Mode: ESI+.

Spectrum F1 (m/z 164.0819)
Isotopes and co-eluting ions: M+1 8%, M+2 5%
strong (>30%): 146.0713 [C8H8N3+ (loss of H2O)]
medium (5-30%): 164.0819 [C8H10N3O+ (precursor)] 136.0507 [C6H6N3O+ (loss of C2H4)] 118.0403 [C6H4N3+ (loss of C2H6O)]
weak (<5%): 93.0452 119.0605 120.0559 92.0498 64.0188 66.0344
Assignment: C8H10N3O+; most likely C8H9N3O as [M+H]+. No structure assigned. RT = 1.7 min CE 57.

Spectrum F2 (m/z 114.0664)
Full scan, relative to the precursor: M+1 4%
strong (>30%): 114.0665 [C4H8N3O+ (precursor)]
medium (5-30%): 86.0716 [C3H8N3+ (loss of CO)]
weak (<5%): 72.0446 [C3H6NO+ (loss of CH2N2)] 104.0823 59.0874 58.8926
Assignment: The ion is C4H8N3O+. Possibly formed in the source. RT = 1.8 min CE 57.

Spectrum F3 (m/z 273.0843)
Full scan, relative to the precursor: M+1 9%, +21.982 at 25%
strong (>30%): 137.0460 [C5H5N4O+]
medium (5-30%): 136.0619 [C5H6N5+] 105.0702 119.0354 [C5H3N4+] 110.0350 [C4H4N3O+]
weak (<5%): 94.0404 [C4H4N3+] 55.0298 103.0546 195.0925 114.0667 82.0407 95.0498 137.0778 70.0658 92.0249 79.0549 130.0650 255.1131
Assignment: The ion is C10H9N8O2+. RT = 1.7 min CE 57.

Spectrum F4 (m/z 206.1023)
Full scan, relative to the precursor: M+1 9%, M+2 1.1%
strong (>30%): 100.0760 [C5H10NO+] 146.0812 [C6H12NO3+ (loss of C2H4O2)] 160.0969 [C7H14NO3+ (loss of CH2O2)] 82.0656 [C5H8N+] 206.1027 [C8H16NO5+ (precursor)] 56.0500 [C3H6N+] 102.0553 [C4H8NO2+]
medium (5-30%): 188.0919 [C8H14NO4+ (loss of H2O)] 142.0862 [C7H12NO2+ (loss of CH2O2 + H2O)] 128.0707 [C6H10NO2+ (loss of C2H6O3)] 114.0915 84.0812 [C5H10N+] 72.0813
weak (<5%): 74.0604 [C3H8NO+] 80.0499 57.0579 84.0448 [C4H6NO+] 73.0526
Assignment: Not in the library, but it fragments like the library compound (CC(=O)OC(C)C(NC(C)C(O)O)C(=O)O) offset by -30.0106 = -CH2O. Formula C8H15NO5, [M+H]+. The link is tentative. RT = 1.7 min CE 57.

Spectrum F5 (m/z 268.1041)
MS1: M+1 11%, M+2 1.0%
strong (>30%): 136.0619 [C5H6N5+ protonated adenine]
medium (5-30%): 268.1042 [C10H14N5O4+ (precursor)] 119.0355 [C5H3N4+]
weak (<5%): 137.0459 [C5H5N4O+] 57.0341 [C3H5O+] 92.0246 [C4H2N3+] 71.0133 [C3H3O2+] 94.0403 [C4H4N3+] 85.0289 55.0185 [C3H3O+] 136.0866 69.0340 [C4H5O+] 73.0289
Assignment: Level 2: Adenosine | C10H13N5O4 | [M+H]+ | Nc1ncnc2c1ncn2C1OC(CO)C(O)C1O. RT = 1.7 min CE 57.

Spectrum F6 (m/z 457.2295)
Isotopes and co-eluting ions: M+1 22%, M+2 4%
strong (>30%): 229.1183 [C10H17N2O4+] 72.0813 [C4H10N+] 84.0448 [C4H6NO+]
medium (5-30%): 183.1129 [C9H15N2O2+] 118.0865 [C5H12NO2+] 86.0968 [C5H12N+] 55.0548 [C4H7+] 56.0501 [C3H6N+]
weak (<5%): 211.1079 [C10H15N2O3+] 245.1860 213.1594 138.0917 227.1761 185.1647 155.1179 231.1695 70.0657 57.0579
Assignment: The ion is C20H33N4O8+. RT = 1.9 min CE 57.

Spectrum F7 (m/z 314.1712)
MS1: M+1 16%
strong (>30%): 86.0969 [C5H12N+] 84.0449 [C4H6NO+] 197.1287 [C10H17N2O2+] 132.1021 [C6H14NO2+] 90.0554 [C3H8NO2+]
medium (5-30%): 225.1232 [C11H17N2O3+ (loss of C3H7NO2)] 155.0816 [C7H11N2O2+] 70.0656 [C4H8N+] 56.0501 [C3H6N+] 183.0765 [C8H11N2O3+] 153.0490
weak (<5%): 203.1387 [C9H19N2O3+] 69.0703 [C5H9+] 129.0660 [C5H9N2O2+] 91.0545 215.1399 121.0758 110.0603
Assignment: The ion is C14H24N3O5+. RT = 1.9 min CE 57.

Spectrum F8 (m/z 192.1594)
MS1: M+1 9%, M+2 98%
strong (>30%): 192.1595 [C9H22NO3+ (precursor)] 174.1490 [C9H20NO2+ (loss of H2O)] 98.0968 [C6H12N+ (loss of C3H10O3)]
medium (5-30%): 59.0497 [C3H7O+] 156.1385 [C9H18NO+ (loss of 2 H2O)] 116.1073 [C6H14NO+ (loss of C3H8O2)] 56.0501 [C3H6N+]
weak (<5%): 70.0656 [C4H8N+] 81.0703 [C6H9+] 58.0657 [C3H8N+] 96.0809 [C6H10N+ (loss of C3H12O3)] 55.0547 [C4H7+] 79.0545 [C6H7+] 69.0704 [C5H9+] 114.0914 [C6H12NO+ (loss of C3H10O2)] 146.0958 82.0654 [C5H8N+] 138.1280 [C9H16N+ (loss of 3 H2O)]
Assignment: [M+H]+ of Triisopropanolamine (C9H21NO3); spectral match. CC(O)CN(CC(C)O)CC(C)O. RT = 1.7 min CE 57.

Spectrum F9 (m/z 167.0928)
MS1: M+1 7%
strong (>30%): 81.0452 [C4H5N2+ (loss of C3H6N2O)] 167.0931 [C7H11N4O+ (precursor)] 139.0979 [C6H11N4+ (loss of CO)] 122.0715 [C6H8N3+ (loss of CH3NO)]
medium (5-30%): 137.1074 54.0344 [C3H4N+] 149.1075 135.0917 136.0996 95.0608 [C5H7N2+ (loss of C2H4N2O)]
weak (<5%): 107.0608 [C6H7N2+ (loss of CH4N2O)] 108.0686 140.0819 121.0843 121.0759 109.0764 123.0921 80.0499
Assignment: The ion is C7H11N4O+. RT = 1.8 min CE 57.

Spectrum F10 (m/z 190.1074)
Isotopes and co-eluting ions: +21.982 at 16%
strong (>30%): 112.0760 [C6H10NO+ (loss of C2H6O3)] 87.0446 [C4H7O2+] 190.1078 [C8H16NO4+ (precursor)]
medium (5-30%): 130.0864 [C6H12NO2+ (loss of C2H4O2)] 69.0341 [C4H5O+] 104.0711 [C4H10NO2+ (loss of C4H6O2)] 140.0708 [C7H10NO2+ (loss of CH6O2)] 84.0813 [C5H10N+]
weak (<5%): 144.1021 172.0973 102.0913 85.0652 69.0706 82.0654 51.0653 67.0548 100.9550
Assignment: The ion is C8H16NO4+. RT = 1.8 min CE 57.

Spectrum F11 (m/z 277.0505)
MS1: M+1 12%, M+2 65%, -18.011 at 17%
strong (>30%): 99.0682 98.0604 [C5H8NO+] 260.0241 [C11H12Cl2NO2+ (loss of NH3)]
medium (5-30%): 277.0507 [C11H15Cl2N2O2+ (precursor)] 55.0184 [C3H3O+]
weak (<5%): 188.9872 98.9999 128.0027
Assignment: C11H15Cl2N2O2+; most likely C11H14Cl2N2O2 as [M+H]+. No structure assigned. Class: Benzene and substituted derivatives. RT = 1.7 min CE 57.
Possible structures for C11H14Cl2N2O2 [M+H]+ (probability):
  14% N-(2-aminoethyl)-2-(2,4-dichlorophenoxy)propanamide, CC(Oc1ccc(Cl)cc1Cl)C(=O)NCCN
  11% N-(2-aminoethyl)-2-(2,6-dichlorophenoxy)propanamide, CC(Oc1c(Cl)cccc1Cl)C(=O)NCCN
  75% not listed

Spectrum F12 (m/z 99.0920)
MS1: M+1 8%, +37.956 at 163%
strong (>30%): 99.0920 [C5H11N2+ (precursor)] 82.0656 [C5H8N+ (loss of NH3)]
medium (5-30%): 55.0548 [C4H7+ (loss of CH4N2)]
weak (<5%): 54.0344 56.0502
Assignment: The ion is C5H11N2+. RT = 1.8 min CE 57.
Possible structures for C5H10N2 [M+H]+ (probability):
  44% 5-aminopentanenitrile, N#CCCCCN
  56% not listed

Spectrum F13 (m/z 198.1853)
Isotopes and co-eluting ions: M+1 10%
strong (>30%): 198.1855 [C12H24NO+ (precursor)]
medium (5-30%): 55.0548 [C4H7+]
weak (<5%): 69.0704 [C5H9+] 83.0861 [C6H11+] 57.0705 [C4H9+] 97.1016 [C7H13+] 79.0549 [C6H7+] 67.0547 [C5H7+] 181.0860 81.0702 [C6H9+] 81.0340 93.0701 [C7H9+] 100.0758 [C5H10NO+ (loss of C7H14)] 95.0858 [C7H11+] 107.0858 [C8H11+ (loss of C4H13NO)] 55.0185 [C3H3O+] 86.0603 [C4H8NO+] 97.0654 [C6H9O+]
Assignment: [M+H]+, C12H23NO, O=C1CCCCCCCCCCCN1, Azacyclotridecan-2-one [level 2] Ambiguous: N-Octyl-2-pyrrolidone (CCCCCCCCN1CCCC1=O) fits too. RT = 1.9 min CE 57.

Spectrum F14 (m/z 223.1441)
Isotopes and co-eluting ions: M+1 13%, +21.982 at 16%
strong (>30%): 223.1442 [C12H19N2O2+ (precursor)] 137.1075 [C8H13N2+ (loss of C4H6O2)]
medium (5-30%): 87.0445 [C4H7O2+] 95.0608 [C5H7N2+]
weak (<5%): 96.0687 122.0840 81.0451 123.0919 121.0763 135.0921 55.0548 149.1069 109.0762 137.1331 54.0343 83.0605 59.0495 68.0502
Assignment: The ion is C12H19N2O2+. RT = 1.7 min CE 57.

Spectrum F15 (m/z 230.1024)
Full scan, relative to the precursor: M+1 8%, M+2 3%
strong (>30%): 194.0814 [C10H12NO3+ (loss of 2 H2O)] 86.0605 [C4H8NO+] 98.0605 [C5H8NO+] 212.0918 [C10H14NO4+ (loss of H2O)] 97.0288 [C5H5O2+] 182.0814 [C9H12NO3+ (loss of CH4O2)] 184.1164 230.1009 [C10H16NO5+ (precursor)] 69.0341 [C4H5O+] 84.0449 [C4H6NO+]
medium (5-30%): 72.0813 [C4H10N+] 70.0657 [C4H8N+] 85.0481 73.0846 109.0287 [C6H5O2+] 81.0341 [C5H5O+] 118.0868 [C5H12NO2+] 119.0901
Assignment: The ion is C10H16NO5+. RT = 1.9 min CE 57.
Possible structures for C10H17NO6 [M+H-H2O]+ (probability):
  21% 1-[(2,3,4,5-tetrahydroxyoxan-2-yl)methyl]pyrrolidin-2-one, O=C1CCCN1CC1(O)OCC(O)C(O)C1O
  8% O=C1CCCN1CC1(O)OC(CO)C(O)C1O (in silico)
  71% not listed

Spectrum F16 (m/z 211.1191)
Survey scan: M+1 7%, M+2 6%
strong (>30%): 211.1193 [C9H15N4O2+ (precursor)] 81.0452 [C4H5N2+]
medium (5-30%): 122.0715 [C6H8N3+ (loss of C3H7NO2)] 139.0980 [C6H11N4+ (loss of C3H4O2)] 165.1137 [C8H13N4+ (loss of CH2O2)] 54.0345 [C3H4N+]
weak (<5%): 123.0794 140.0820 70.0656 149.0826 59.0610 124.0871 193.1339 183.1128 107.0608 52.0187 110.0714 82.0529
Assignment: C9H15N4O2+; most likely C9H14N4O2 as [M+H]+. No structure assigned. RT = 1.9 min CE 57.
Possible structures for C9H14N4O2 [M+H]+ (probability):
  19% Cc1ncc(CNC(=O)C(C)O)c(N)n1 (in silico)
  81% not listed

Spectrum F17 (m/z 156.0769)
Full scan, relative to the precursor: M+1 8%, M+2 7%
strong (>30%): 128.0821 [C5H10N3O+ (loss of CO)] 86.0605 [C4H8NO+ (loss of C2H2N2O)] 156.0770 [C6H10N3O2+ (precursor)]
medium (5-30%): 111.0556 [C5H7N2O+ (loss of CH3NO)] 69.0341 [C4H5O+ (loss of C2H5N3O)] 58.0657 [C3H8N+ (loss of C3H2N2O2)] 139.0756
weak (<5%): 83.0610 93.0704 56.0501 110.0720 68.0501 95.0862 72.9375
Assignment: The ion is C6H10N3O2+. RT = 1.9 min CE 57.

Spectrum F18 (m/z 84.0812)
strong (>30%): 84.0812 [C5H10N+ (precursor)]
medium (5-30%): 56.0501 [C3H6N+ (loss of C2H4)]
weak (<5%): 55.0548 [C4H7+ (loss of CH3N)] 67.0546 [C5H7+ (loss of NH3)] 69.0579
Assignment: The ion is C5H10N+. RT = 1.8 min CE 57.
Possible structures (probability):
  14% Prolinol, OCC1CCCN1 as [M+H-H2O]+
  10% piperidin-3-ol, OC1CCCNC1 as [M+H-H2O]+
  5% Tetrahydropyridine, C1=CNCCC1 as [M+H]+
  71% not listed

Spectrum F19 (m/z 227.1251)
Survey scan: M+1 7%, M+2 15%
strong (>30%): 114.0664 [C4H8N3O+]
weak (<5%): 86.0717 70.0657
Assignment: The ion is C8H15N6O2+. RT = 1.7 min CE 57.

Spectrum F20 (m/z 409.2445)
strong (>30%): 195.1129 [C10H15N2O2+] 83.0608 [C4H7N2+] 139.1231 [C8H15N2+] 167.1181 [C9H15N2O+]
medium (5-30%): 215.1395 [C10H19N2O3+] 70.0657 [C4H8N+] 95.0608 [C5H7N2+]
weak (<5%): 56.0502 [C3H6N+] 96.0687 69.0454 68.0501 292.1669 96.0814 110.0970 404.8522 195.0914 69.0705 223.0006
Assignment: C20H33N4O5+; most likely C20H32N4O5 as [M+H]+. No structure assigned. RT = 1.8 min CE 57.

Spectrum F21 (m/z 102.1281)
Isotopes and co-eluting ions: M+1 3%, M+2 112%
strong (>30%): 102.1281 [C6H16N+ (precursor)] 60.0814 [C3H10N+ (loss of C3H6)]
medium (5-30%): 85.0652 67.0548 74.0970 [C4H12N+ (loss of C2H4)] 58.0656 [C3H8N+ (loss of C3H8)] 57.0704 [C4H9+ (loss of C2H7N)]
weak (<5%): 84.0812 56.0500 72.0812 [C4H10N+ (loss of C2H6)] 73.0565
Assignment: The ion is C6H16N+. Class: Organonitrogen compounds. RT = 1.8 min CE 57.

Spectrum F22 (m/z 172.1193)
strong (>30%): 59.0610 [C2H7N2+]
medium (5-30%): 114.0663 [C4H8N3O+ (loss of C2H6N2)]
Assignment: The ion is C6H14N5O+. RT = 1.8 min CE 57.

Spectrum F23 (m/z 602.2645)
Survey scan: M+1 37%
strong (>30%): 70.0657 [C4H8N+]
medium (5-30%): 217.1336 [C13H17N2O+] 340.1328 [C15H22N3O4S+] 360.1918 116.0708 [C5H10NO2+] 245.1285 [C14H17N2O2+] 459.2066 [C23H31N4O4S+] 167.0816 [C8H11N2O2+]
weak (<5%): 487.2016 [C24H31N4O5S+] 120.0810 [C8H10N+] 56.0501 61.0113 84.0448 103.0545 94.0657 263.1395
Assignment: C29H40N5O7S+; most likely C29H39N5O7S as [M+H]+. No structure assigned. RT = 1.9 min CE 57.
Possible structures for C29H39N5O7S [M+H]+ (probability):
  21% CSCCC(NC(=O)C1CCC(=O)N1)C(=O)N1CCCC1C(=O)NC(Cc1ccccc1)C(=O)N1CCCC1C(=O)O (in silico)
  79% not listed

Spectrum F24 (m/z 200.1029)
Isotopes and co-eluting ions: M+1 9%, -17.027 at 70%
strong (>30%): 183.0765 [C8H11N2O3+ (loss of NH3)] 155.0816 [C7H11N2O2+ (loss of CH3NO)] 84.0448 [C4H6NO+]
medium (5-30%): 99.0556 [C4H7N2O+] 110.0604 [C6H8NO+ (loss of C2H6N2O2)] 127.0866 [C6H11N2O+ (loss of C2H3NO2)] 136.0760
weak (<5%): 56.0501 [C3H6N+] 71.0610 182.0800 82.0654 123.0678 152.0709 154.1593 94.0654 70.0657 72.0448 127.0496
Assignment: The ion is C8H14N3O3+. Class: Carboxylic acids and derivatives. RT = 1.7 min CE 57.
Possible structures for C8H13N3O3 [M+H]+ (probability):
  27% 3-[(2S,5S)-5-methyl-3,6-dioxopiperazin-2-yl]propanamide, CC1NC(=O)C(CCC(N)=O)NC1=O
  73% not listed

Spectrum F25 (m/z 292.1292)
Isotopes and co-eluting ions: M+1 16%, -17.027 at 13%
strong (>30%): 275.1027 [C14H15N2O4+ (loss of NH3)] 136.0758 [C8H10NO+] 107.0495 [C7H7O+] 91.0546 [C7H7+] 84.0449 [C4H6NO+] 247.1078 [C13H15N2O3+ (loss of CH3NO)]
medium (5-30%): 119.0493 [C8H7O+] 202.0864 [C12H12NO2+ (loss of C2H6N2O2)] 56.0500 [C3H6N+] 292.1294 [C14H18N3O4+ (precursor)]
weak (<5%): 95.0494 [C6H7O+] 79.0544 65.0390 153.0657 135.0676 125.0707 105.0450 53.0391
Assignment: The ion is C14H18N3O4+. Class: Carboxylic acids and derivatives. RT = 1.9 min CE 57.
Possible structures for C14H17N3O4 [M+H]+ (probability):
  12% NC(=O)CCC1NC(=O)C(Cc2ccc(O)cc2)NC1=O (in silico)
  88% not listed

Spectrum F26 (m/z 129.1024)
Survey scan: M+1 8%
strong (>30%): 129.1024 [C6H13N2O+ (precursor)]
medium (5-30%): 111.0920 [C6H11N2+ (loss of H2O)] 85.0764 [C4H9N2+ (loss of C2H4O)]
weak (<5%): 58.0658 [C3H8N+ (loss of C3H5NO)] 54.0344 [C3H4N+ (loss of C3H9NO)] 84.0813 [C5H10N+ (loss of CH3NO)] 56.0500 [C3H6N+ (loss of C3H7NO)] 86.0605 [C4H8NO+ (loss of C2H5N)] 82.0654 57.0453 111.0552 55.9349
Assignment: C6H13N2O+; most likely C6H12N2O as [M+H]+. No structure assigned. RT = 1.7 min CE 57.
Possible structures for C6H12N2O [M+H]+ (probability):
  11% 1-(1,4,5,6-tetrahydropyrimidin-2-yl)ethanol, CC(O)C1=NCCCN1
  89% not listed

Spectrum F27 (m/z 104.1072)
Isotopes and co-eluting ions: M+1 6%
strong (>30%): 104.1073 [C5H14NO+ (precursor)] 60.0814 [C3H10N+ protonated trimethylamine]
medium (5-30%): 58.0657 [C3H8N+ dimethyliminium]
weak (<5%): 59.0735
Assignment: Best structure, with high confidence: Choline, C[N+](C)(C)CCO (C5H14NO, [M]+). RT = 1.8 min CE 57.
Possible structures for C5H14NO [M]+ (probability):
  93% Choline, C[N+](C)(C)CCO
  7% not listed

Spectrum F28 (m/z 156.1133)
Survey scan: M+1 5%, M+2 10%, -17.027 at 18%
strong (>30%): 156.1132 [C7H14N3O+ (precursor)] 70.0656 [C4H8N+ (loss of C3H6N2O)] 138.1026 [C7H12N3+ (loss of H2O)]
medium (5-30%): 95.0607 [C5H7N2+ (loss of C2H7NO)]
weak (<5%): 128.0820 [C5H10N3O+ (loss of C2H4)] 86.0604 [C4H8NO+ (loss of C3H6N2)] 58.0657 [C3H8N+ (loss of C4H6N2O)] 69.0453 68.0500 96.0810 79.0546 112.0872 110.0716 114.0918 97.0653 69.0340 111.0555
Assignment: C7H14N3O+; most likely C7H13N3O as [M+H]+. No structure assigned. RT = 1.9 min CE 57.

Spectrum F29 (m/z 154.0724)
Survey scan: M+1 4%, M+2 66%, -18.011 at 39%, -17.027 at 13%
strong (>30%): 126.0777 154.0727 [C5H8N5O+ (precursor)]
medium (5-30%): 136.0620 [C5H6N5+ (loss of H2O)] 109.0512 [C4H5N4+ (loss of CH3NO)] 82.0405 [C3H4N3+ (loss of C2H4N2O)] 55.0297 [C2H3N2+ (loss of C3H5N3O)] 110.0604 119.0354 [C5H3N4+ (loss of H2O + NH3)]
weak (<5%): 137.0458 [C5H5N4O+ (loss of NH3)] 124.0956 99.0669 110.0353 [C4H4N3O+ (loss of CH4N2)] 92.0248 [C4H2N3+ (loss of CH6N2O)] 84.0813 84.0561 [C3H6N3+ (loss of C2H2N2O)] 136.0953 128.0456 72.0560
Assignment: C5H7N5O, [M+H]+, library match (level 2). SMILES c1(NC=O)c(N)ncnc1N. RT = 1.9 min CE 57.

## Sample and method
Mass spectrometer: Thermo Q Exactive HF hybrid Orbitrap
Run details: dose: 20 µM; medium: Brain Heart Infusion; material: bacterial growth medium; run type: medium control; treatment: Lofexidinehydrochloride; chromatography: HILIC; ACQUITY UPLC BEH Amide (150 x 2.1mm,1.7um)
Project: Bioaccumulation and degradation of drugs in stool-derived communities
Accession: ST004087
